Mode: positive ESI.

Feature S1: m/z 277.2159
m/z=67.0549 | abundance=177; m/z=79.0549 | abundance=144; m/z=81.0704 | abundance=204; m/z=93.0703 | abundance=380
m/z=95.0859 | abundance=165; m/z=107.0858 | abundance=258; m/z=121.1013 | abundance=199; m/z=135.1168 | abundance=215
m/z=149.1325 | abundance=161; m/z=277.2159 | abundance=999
Ion formula C18H29O2+; adduct and structure open. It comes off at 4.5 min.
Annotated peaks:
  67.0549: C5H7+
  79.0549: C6H7+
  81.0704: C6H9+
  93.0703: C7H9+
  95.0859: C7H11+
  107.0858: C8H11+
  121.1013: C9H13+
  135.1168: C10H15+
  149.1325: C11H17+
  277.2159: C18H29O2+ (precursor)

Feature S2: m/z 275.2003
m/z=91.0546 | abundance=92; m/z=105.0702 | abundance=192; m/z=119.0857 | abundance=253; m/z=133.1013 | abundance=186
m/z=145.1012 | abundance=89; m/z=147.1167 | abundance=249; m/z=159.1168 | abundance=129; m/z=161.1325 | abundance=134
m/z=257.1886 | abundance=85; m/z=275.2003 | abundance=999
Ion formula C18H27O2+; adduct and structure open. Likely class: Fatty Acyls. It comes off at 4.5 min.
Annotated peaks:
  91.0546: C7H7+
  105.0702: C8H9+
  119.0857: C9H11+
  133.1013: C10H13+
  145.1012: C11H13+
  147.1167: C11H15+
  159.1168: C12H15+
  161.1325: C12H17+
  275.2003: C18H27O2+ (precursor)

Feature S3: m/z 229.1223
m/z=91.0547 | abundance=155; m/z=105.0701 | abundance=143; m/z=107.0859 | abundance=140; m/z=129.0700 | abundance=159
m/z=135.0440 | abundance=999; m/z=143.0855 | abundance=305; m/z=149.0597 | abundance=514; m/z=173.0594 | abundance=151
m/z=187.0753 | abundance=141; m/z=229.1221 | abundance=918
Ion formula C15H17O2+; adduct and structure open. It comes off at 4.6 min.
Annotated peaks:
  91.0547: C7H7+
  105.0701: C8H9+
  107.0859: C8H11+
  129.0700: C10H9+
  135.0440: C8H7O2+
  143.0855: C11H11+
  149.0597: C9H9O2+
  173.0594: C11H9O2+
  187.0753: C12H11O2+
  229.1221: C15H17O2+ (precursor)

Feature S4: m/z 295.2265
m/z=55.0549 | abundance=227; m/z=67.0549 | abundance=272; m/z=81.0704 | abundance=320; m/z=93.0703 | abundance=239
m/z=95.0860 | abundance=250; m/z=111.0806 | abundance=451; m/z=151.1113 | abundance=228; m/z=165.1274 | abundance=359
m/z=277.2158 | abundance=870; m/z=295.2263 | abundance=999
Ion formula C18H31O3+; adduct and structure open. It comes off at 4.7 min.
Annotated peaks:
  55.0549: C4H7+
  67.0549: C5H7+
  81.0704: C6H9+
  93.0703: C7H9+
  95.0860: C7H11+
  111.0806: C7H11O+
  151.1113: C10H15O+
  165.1274: C11H17O+
  277.2158: C18H29O2+
  295.2263: C18H31O3+ (precursor)

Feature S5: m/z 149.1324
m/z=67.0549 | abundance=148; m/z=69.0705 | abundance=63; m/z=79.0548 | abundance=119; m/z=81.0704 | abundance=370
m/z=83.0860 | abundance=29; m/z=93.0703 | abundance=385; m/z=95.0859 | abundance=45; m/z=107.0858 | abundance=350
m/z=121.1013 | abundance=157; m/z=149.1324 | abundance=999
Ion formula C11H17+; adduct and structure open. It comes off at 4.8 min.
Annotated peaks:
  67.0549: C5H7+
  69.0705: C5H9+
  79.0548: C6H7+
  81.0704: C6H9+
  83.0860: C6H11+
  93.0703: C7H9+
  95.0859: C7H11+
  107.0858: C8H11+
  121.1013: C9H13+
  149.1324: C11H17+ (precursor)

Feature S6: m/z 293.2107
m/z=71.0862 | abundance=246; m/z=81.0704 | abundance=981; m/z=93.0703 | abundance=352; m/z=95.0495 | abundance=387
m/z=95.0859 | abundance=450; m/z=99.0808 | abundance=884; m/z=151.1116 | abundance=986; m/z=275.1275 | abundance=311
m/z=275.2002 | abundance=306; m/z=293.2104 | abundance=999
Ion formula C18H29O3+; adduct and structure open. It comes off at 4.8 min.
Annotated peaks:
  71.0862: C5H11+
  81.0704: C6H9+
  93.0703: C7H9+
  95.0495: C6H7O+
  95.0859: C7H11+
  99.0808: C6H11O+
  151.1116: C10H15O+
  275.2002: C18H27O2+
  293.2104: C18H29O3+ (precursor)

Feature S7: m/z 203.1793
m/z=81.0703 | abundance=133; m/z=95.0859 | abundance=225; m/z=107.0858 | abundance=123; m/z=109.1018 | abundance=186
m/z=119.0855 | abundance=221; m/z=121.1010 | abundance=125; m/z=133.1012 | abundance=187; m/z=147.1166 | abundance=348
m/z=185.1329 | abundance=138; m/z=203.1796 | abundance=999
Ion formula C15H23+; adduct and structure open. It comes off at 5.0 min.
Annotated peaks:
  81.0703: C6H9+
  95.0859: C7H11+
  107.0858: C8H11+
  109.1018: C8H13+
  119.0855: C9H11+
  121.1010: C9H13+
  133.1012: C10H13+
  147.1166: C11H15+
  203.1796: C15H23+ (precursor)

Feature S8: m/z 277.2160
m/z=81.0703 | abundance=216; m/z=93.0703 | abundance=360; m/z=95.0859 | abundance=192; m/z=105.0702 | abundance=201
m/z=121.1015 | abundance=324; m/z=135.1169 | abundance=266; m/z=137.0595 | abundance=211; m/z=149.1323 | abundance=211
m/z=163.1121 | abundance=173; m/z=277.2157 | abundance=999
Ion formula C18H29O2+; adduct and structure open. Likely class: Fatty Acyls. It comes off at 5.0 min.
Annotated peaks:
  81.0703: C6H9+
  93.0703: C7H9+
  95.0859: C7H11+
  105.0702: C8H9+
  121.1015: C9H13+
  135.1169: C10H15+
  137.0595: C8H9O2+
  149.1323: C11H17+
  163.1121: C11H15O+
  277.2157: C18H29O2+ (precursor)

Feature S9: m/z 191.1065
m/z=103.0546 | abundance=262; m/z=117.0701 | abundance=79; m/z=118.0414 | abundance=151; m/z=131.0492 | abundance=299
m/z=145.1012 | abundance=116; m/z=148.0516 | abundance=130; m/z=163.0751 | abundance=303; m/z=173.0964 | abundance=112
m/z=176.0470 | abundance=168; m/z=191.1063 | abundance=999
Ion formula C12H15O2+; adduct and structure open. It comes off at 5.2 min.
Annotated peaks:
  103.0546: C8H7+
  117.0701: C9H9+
  118.0414: C8H6O+•
  131.0492: C9H7O+
  145.1012: C11H13+
  148.0516: C9H8O2+•
  163.0751: C10H11O2+
  173.0964: C12H13O+
  191.1063: C12H15O2+ (precursor)

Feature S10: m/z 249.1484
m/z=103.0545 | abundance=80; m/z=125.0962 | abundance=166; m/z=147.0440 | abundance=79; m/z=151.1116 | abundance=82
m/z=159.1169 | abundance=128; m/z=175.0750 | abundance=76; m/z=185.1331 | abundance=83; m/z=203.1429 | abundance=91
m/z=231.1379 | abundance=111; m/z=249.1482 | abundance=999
Ion formula C15H21O3+; adduct and structure open. It comes off at 5.2 min.
Annotated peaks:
  103.0545: C8H7+
  125.0962: C8H13O+
  147.0440: C9H7O2+
  151.1116: C10H15O+
  159.1169: C12H15+
  175.0750: C11H11O2+
  185.1331: C14H17+
  203.1429: C14H19O+
  231.1379: C15H19O2+
  249.1482: C15H21O3+ (precursor)

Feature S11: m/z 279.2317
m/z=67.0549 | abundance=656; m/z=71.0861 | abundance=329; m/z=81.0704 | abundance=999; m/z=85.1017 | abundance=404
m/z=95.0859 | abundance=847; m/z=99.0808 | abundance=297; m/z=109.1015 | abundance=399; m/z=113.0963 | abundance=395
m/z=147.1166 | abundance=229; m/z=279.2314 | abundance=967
Ion formula C18H31O2+; adduct and structure open. It comes off at 5.5 min.
Annotated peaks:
  67.0549: C5H7+
  71.0861: C5H11+
  81.0704: C6H9+
  85.1017: C6H13+
  95.0859: C7H11+
  99.0808: C6H11O+
  109.1015: C8H13+
  113.0963: C7H13O+
  147.1166: C11H15+
  279.2314: C18H31O2+ (precursor)

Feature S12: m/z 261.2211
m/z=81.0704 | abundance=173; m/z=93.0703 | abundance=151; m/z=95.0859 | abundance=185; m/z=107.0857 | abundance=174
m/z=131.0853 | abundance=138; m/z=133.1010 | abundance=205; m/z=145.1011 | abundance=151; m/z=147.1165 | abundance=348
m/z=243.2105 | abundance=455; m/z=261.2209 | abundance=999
Ion formula C18H29O+; adduct and structure open. Likely class: Fatty Acyls. It comes off at 5.5 min.
Annotated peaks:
  81.0704: C6H9+
  93.0703: C7H9+
  95.0859: C7H11+
  107.0857: C8H11+
  131.0853: C10H11+
  133.1010: C10H13+
  145.1011: C11H13+
  147.1165: C11H15+
  243.2105: C18H27+
  261.2209: C18H29O+ (precursor)

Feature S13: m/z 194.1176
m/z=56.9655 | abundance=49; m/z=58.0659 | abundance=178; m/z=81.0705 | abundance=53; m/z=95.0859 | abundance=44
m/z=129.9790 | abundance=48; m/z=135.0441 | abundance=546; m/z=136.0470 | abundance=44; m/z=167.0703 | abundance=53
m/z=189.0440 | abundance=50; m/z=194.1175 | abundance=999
Ion formula C11H16NO2+; adduct and structure open. It comes off at 5.6 min.
Candidates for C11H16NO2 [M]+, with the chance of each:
  (4-carboxyphenyl)methyl-trimethylazanium, C[N+](C)(C)Cc1ccc(C(=O)O)cc1 0.30
  something else 0.70
Annotated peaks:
  58.0659: C3H8N+
  81.0705: C6H9+
  95.0859: C7H11+
  135.0441: C8H7O2+
  194.1175: C11H16NO2+ (precursor)

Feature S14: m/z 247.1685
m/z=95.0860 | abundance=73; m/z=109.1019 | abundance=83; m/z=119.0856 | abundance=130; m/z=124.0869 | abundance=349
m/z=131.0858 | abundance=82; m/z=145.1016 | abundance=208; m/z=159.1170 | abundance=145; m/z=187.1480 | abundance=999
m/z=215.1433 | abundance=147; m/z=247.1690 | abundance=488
Ion formula C16H23O2+; adduct and structure open. It comes off at 5.7 min.
Annotated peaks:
  95.0860: C7H11+
  109.1019: C8H13+
  119.0856: C9H11+
  131.0858: C10H11+
  145.1016: C11H13+
  159.1170: C12H15+
  187.1480: C14H19+
  215.1433: C15H19O+
  247.1690: C16H23O2+ (precursor)

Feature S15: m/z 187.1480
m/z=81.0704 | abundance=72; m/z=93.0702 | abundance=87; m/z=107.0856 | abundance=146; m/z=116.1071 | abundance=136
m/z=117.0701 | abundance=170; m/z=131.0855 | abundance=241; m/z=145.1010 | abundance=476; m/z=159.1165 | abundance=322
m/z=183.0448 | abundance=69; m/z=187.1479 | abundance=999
Ion formula C14H19+; adduct and structure open. It comes off at 5.7 min.
Annotated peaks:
  81.0704: C6H9+
  93.0702: C7H9+
  107.0856: C8H11+
  117.0701: C9H9+
  131.0855: C10H11+
  145.1010: C11H13+
  159.1165: C12H15+
  187.1479: C14H19+ (precursor)

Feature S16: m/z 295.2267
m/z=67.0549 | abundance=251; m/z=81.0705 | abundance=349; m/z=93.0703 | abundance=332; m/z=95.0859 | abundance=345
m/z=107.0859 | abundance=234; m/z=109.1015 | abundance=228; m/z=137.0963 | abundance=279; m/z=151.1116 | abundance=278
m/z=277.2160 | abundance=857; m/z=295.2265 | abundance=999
Ion formula C18H31O3+; adduct and structure open. It comes off at 5.9 min.
Annotated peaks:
  67.0549: C5H7+
  81.0705: C6H9+
  93.0703: C7H9+
  95.0859: C7H11+
  107.0859: C8H11+
  109.1015: C8H13+
  137.0963: C9H13O+
  151.1116: C10H15O+
  277.2160: C18H29O2+
  295.2265: C18H31O3+ (precursor)

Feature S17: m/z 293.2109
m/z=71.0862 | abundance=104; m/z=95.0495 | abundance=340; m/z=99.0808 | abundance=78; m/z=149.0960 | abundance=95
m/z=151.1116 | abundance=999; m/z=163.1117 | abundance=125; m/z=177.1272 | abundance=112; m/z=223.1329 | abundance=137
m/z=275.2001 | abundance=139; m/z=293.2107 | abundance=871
Ion formula C18H29O3+; adduct and structure open. It comes off at 6.0 min.
Annotated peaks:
  71.0862: C5H11+
  95.0495: C6H7O+
  99.0808: C6H11O+
  149.0960: C10H13O+
  151.1116: C10H15O+
  163.1117: C11H15O+
  177.1272: C12H17O+
  223.1329: C13H19O3+
  275.2001: C18H27O2+
  293.2107: C18H29O3+ (precursor)

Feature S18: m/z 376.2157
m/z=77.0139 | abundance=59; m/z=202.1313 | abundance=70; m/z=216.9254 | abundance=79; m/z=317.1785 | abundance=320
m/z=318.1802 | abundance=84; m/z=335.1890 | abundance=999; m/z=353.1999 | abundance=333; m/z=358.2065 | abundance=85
Unknown. It comes off at 6.3 min.

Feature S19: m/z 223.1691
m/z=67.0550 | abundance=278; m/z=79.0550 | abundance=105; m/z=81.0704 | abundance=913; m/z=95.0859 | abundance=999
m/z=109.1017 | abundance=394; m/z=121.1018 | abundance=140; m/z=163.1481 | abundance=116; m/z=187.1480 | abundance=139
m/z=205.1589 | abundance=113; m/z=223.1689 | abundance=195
Ion formula C14H23O2+; adduct and structure open. It comes off at 6.3 min.
Annotated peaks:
  67.0550: C5H7+
  79.0550: C6H7+
  81.0704: C6H9+
  95.0859: C7H11+
  109.1017: C8H13+
  121.1018: C9H13+
  163.1481: C12H19+
  187.1480: C14H19+
  205.1589: C14H21O+
  223.1689: C14H23O2+ (precursor)

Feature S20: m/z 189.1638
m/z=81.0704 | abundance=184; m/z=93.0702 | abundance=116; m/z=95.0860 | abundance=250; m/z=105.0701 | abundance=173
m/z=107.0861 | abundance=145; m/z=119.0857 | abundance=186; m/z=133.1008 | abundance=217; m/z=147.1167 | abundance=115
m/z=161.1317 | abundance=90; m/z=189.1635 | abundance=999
Ion formula C14H21+; adduct and structure open. It comes off at 6.4 min.
Annotated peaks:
  81.0704: C6H9+
  93.0702: C7H9+
  95.0860: C7H11+
  105.0701: C8H9+
  107.0861: C8H11+
  119.0857: C9H11+
  133.1008: C10H13+
  147.1167: C11H15+
  161.1317: C12H17+
  189.1635: C14H21+ (precursor)

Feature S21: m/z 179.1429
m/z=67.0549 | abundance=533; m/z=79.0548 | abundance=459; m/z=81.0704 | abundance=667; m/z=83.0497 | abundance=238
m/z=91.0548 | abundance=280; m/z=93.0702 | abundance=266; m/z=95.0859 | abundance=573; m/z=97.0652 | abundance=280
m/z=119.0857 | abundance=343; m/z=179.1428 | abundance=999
Ion formula C12H19O+; adduct and structure open. It comes off at 6.5 min.
Annotated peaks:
  67.0549: C5H7+
  79.0548: C6H7+
  81.0704: C6H9+
  83.0497: C5H7O+
  91.0548: C7H7+
  93.0702: C7H9+
  95.0859: C7H11+
  97.0652: C6H9O+
  119.0857: C9H11+
  179.1428: C12H19O+ (precursor)

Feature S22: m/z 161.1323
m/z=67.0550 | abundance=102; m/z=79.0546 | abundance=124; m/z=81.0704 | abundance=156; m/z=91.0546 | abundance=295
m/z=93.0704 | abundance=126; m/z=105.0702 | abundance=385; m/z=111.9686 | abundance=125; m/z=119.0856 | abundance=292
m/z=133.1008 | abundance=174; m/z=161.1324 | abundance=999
Ion formula C12H17+; adduct and structure open. It comes off at 6.5 min.
Candidates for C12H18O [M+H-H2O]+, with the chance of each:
  CC1(C)C2CC=C(C3(O)CC3)C1C2 0.11
  2-ethenyl-6-ethylidenebicyclo[2.2.2]octan-2-ol, C=CC1(O)CC2CCC1C(=CC)C2 0.08
  something else 0.81
Annotated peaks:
  67.0550: C5H7+
  79.0546: C6H7+
  81.0704: C6H9+
  91.0546: C7H7+
  93.0704: C7H9+
  105.0702: C8H9+
  119.0856: C9H11+
  133.1008: C10H13+
  161.1324: C12H17+ (precursor)

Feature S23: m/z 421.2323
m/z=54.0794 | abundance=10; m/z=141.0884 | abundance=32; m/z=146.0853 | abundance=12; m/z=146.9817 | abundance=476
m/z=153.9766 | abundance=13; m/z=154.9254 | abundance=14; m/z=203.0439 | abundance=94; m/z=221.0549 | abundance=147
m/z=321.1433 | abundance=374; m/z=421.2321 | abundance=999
Ion C18H39NaO7P+, likely [M+Na]+ of C18H39O7P; structure open. Likely class: Organic phosphoric acids and derivatives. It comes off at 6.5 min.
Candidates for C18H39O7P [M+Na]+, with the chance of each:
  Tri(butoxyethyl)phosphate, CCCCOCCOP(=O)(OCCOCCCC)OCCOCCCC 0.17
  something else 0.83
Annotated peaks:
  141.0884: C6H14NaO2+
  146.9817: C2H5NaO4P+
  203.0439: C6H13NaO4P+
  221.0549: C6H15NaO5P+
  321.1433: C12H27NaO6P+
  421.2321: C18H39NaO7P+ (precursor)

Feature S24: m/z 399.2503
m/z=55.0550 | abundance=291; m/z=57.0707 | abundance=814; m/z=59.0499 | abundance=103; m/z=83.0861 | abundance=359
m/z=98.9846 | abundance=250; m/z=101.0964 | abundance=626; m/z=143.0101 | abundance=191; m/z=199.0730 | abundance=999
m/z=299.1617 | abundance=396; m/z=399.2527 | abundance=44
Best structure, with high confidence: Tri(butoxyethyl)phosphate, CCCCOCCOP(=O)(OCCOCCCC)OCCOCCCC (C18H39O7P, [M+H]+). It comes off at 6.6 min.
Candidates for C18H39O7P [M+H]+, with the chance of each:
  Tri(butoxyethyl)phosphate, CCCCOCCOP(=O)(OCCOCCCC)OCCOCCCC 0.97
  something else 0.03
Annotated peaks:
  55.0550: C4H7+
  57.0707: C4H9+
  59.0499: C3H7O+
  83.0861: C6H11+
  98.9846: H4O4P+
  101.0964: C6H13O+
  143.0101: C2H8O5P+
  199.0730: C6H16O5P+
  299.1617: C12H28O6P+
  399.2527: C18H40O7P+ (precursor)

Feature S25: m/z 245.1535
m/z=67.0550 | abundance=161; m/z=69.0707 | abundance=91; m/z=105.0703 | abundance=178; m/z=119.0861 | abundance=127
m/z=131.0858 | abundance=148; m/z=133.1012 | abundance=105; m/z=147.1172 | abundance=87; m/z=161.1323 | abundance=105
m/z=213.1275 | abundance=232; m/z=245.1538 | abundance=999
Ion formula C16H21O2+; adduct and structure open. It comes off at 7.4 min.
Annotated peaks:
  67.0550: C5H7+
  69.0707: C5H9+
  105.0703: C8H9+
  119.0861: C9H11+
  131.0858: C10H11+
  133.1012: C10H13+
  147.1172: C11H15+
  161.1323: C12H17+
  213.1275: C15H17O+
  245.1538: C16H21O2+ (precursor)

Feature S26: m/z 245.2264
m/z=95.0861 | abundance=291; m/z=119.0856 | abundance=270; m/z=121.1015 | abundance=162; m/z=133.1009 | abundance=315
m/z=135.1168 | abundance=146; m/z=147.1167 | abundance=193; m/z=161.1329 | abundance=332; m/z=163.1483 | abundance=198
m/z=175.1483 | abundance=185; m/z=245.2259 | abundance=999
Ion formula C18H29+; adduct and structure open. It comes off at 7.8 min.
Annotated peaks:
  95.0861: C7H11+
  119.0856: C9H11+
  121.1015: C9H13+
  133.1009: C10H13+
  135.1168: C10H15+
  147.1167: C11H15+
  161.1329: C12H17+
  163.1483: C12H19+
  175.1483: C13H19+
  245.2259: C18H29+ (precursor)

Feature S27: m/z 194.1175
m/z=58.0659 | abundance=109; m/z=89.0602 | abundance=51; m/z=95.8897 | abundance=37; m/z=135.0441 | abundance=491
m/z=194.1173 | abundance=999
Ion C11H16NO2+, likely [M+H]+ of C11H15NO2; structure open. It comes off at 9.2 min.
Candidates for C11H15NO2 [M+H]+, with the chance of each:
  1,3-Benzodioxolylbutanamine, CCC(N)Cc1ccc2c(c1)OCO2 0.12
  something else 0.88
Annotated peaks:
  58.0659: C3H8N+
  135.0441: C8H7O2+
  194.1173: C11H16NO2+ (precursor)

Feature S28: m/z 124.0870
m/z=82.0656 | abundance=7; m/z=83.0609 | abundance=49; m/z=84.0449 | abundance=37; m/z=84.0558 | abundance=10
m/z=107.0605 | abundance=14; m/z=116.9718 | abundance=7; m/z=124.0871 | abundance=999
Ion formula C6H10N3+; adduct and structure open. It comes off at 11.7 min.
Annotated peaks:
  82.0656: C5H8N+
  83.0609: C4H7N2+
  84.0558: C3H6N3+
  107.0605: C6H7N2+
  124.0871: C6H10N3+ (precursor)

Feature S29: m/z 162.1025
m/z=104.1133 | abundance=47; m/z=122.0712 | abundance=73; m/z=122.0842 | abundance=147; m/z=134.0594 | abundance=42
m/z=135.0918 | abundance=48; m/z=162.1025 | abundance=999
Ion formula C9H12N3+; adduct and structure open. May be an in-source fragment. It comes off at 11.7 min.
Annotated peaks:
  122.0712: C6H8N3+
  122.0842: C7H10N2+•
  135.0918: C8H11N2+
  162.1025: C9H12N3+ (precursor)

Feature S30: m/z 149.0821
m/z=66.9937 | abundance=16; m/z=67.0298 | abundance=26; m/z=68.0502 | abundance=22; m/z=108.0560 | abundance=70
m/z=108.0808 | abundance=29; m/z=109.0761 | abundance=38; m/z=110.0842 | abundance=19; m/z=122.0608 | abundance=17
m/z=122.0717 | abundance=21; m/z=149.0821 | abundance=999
Ion formula C7H9N4+; adduct and structure open. It comes off at 11.7 min.
Annotated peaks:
  67.0298: C3H3N2+
  68.0502: C4H6N+
  108.0560: C5H6N3+
  109.0761: C6H9N2+
  122.0717: C6H8N3+
  149.0821: C7H9N4+ (precursor)

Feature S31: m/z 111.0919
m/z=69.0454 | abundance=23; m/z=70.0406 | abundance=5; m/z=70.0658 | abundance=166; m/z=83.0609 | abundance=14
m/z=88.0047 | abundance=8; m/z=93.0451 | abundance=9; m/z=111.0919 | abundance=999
Ion formula C6H11N2+; adduct and structure open. It comes off at 11.8 min.
Annotated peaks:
  69.0454: C3H5N2+
  70.0658: C4H8N+
  83.0609: C4H7N2+
  111.0919: C6H11N2+ (precursor)

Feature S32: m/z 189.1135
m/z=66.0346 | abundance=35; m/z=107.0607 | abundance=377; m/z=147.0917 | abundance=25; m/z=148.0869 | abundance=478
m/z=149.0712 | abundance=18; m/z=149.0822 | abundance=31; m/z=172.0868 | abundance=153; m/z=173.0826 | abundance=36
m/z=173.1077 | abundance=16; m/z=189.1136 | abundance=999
Ion formula C10H13N4+; adduct and structure open. It comes off at 11.8 min.
Annotated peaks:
  66.0346: C4H4N+
  107.0607: C6H7N2+
  147.0917: C9H11N2+
  148.0869: C8H10N3+
  149.0822: C7H9N4+
  172.0868: C10H10N3+
  173.0826: C9H9N4+
  189.1136: C10H13N4+ (precursor)

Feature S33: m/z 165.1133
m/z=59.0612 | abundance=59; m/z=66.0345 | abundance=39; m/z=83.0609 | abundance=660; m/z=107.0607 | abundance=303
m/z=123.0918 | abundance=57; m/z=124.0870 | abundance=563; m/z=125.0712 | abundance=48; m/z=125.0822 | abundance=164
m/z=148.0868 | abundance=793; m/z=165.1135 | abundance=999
Ion formula C8H13N4+; adduct and structure open. It comes off at 11.8 min.
Annotated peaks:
  59.0612: C2H7N2+
  66.0345: C4H4N+
  83.0609: C4H7N2+
  107.0607: C6H7N2+
  123.0918: C7H11N2+
  124.0870: C6H10N3+
  125.0822: C5H9N4+
  148.0868: C8H10N3+
  165.1135: C8H13N4+ (precursor)

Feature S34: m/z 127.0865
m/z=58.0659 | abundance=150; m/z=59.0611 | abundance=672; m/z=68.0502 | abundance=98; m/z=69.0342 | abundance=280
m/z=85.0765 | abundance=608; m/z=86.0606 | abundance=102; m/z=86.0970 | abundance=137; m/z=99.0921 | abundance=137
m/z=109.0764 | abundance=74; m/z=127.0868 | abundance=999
Ion C6H11N2O+, likely [M+H]+ of C6H10N2O; structure open. It comes off at 11.8 min.
Candidates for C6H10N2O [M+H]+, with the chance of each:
  2,4-dimethyl-4,5-dihydro-1H-pyrimidin-6-one, CC1=NC(C)CC(=O)N1 0.45
  2-methyl-1,4,5,6-tetrahydro-1,3-diazepin-7-one, CC1=NCCCC(=O)N1 0.06
  something else 0.49
Annotated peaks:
  58.0659: C3H8N+
  59.0611: C2H7N2+
  68.0502: C4H6N+
  69.0342: C4H5O+
  85.0765: C4H9N2+
  86.0606: C4H8NO+
  99.0921: C5H11N2+
  109.0764: C6H9N2+
  127.0868: C6H11N2O+ (precursor)

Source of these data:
Mass spectrometer: Q Exactive
Method: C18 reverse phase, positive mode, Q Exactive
Run type: blank
Dataset: ONR Primary - Stool and Plasma
MassIVE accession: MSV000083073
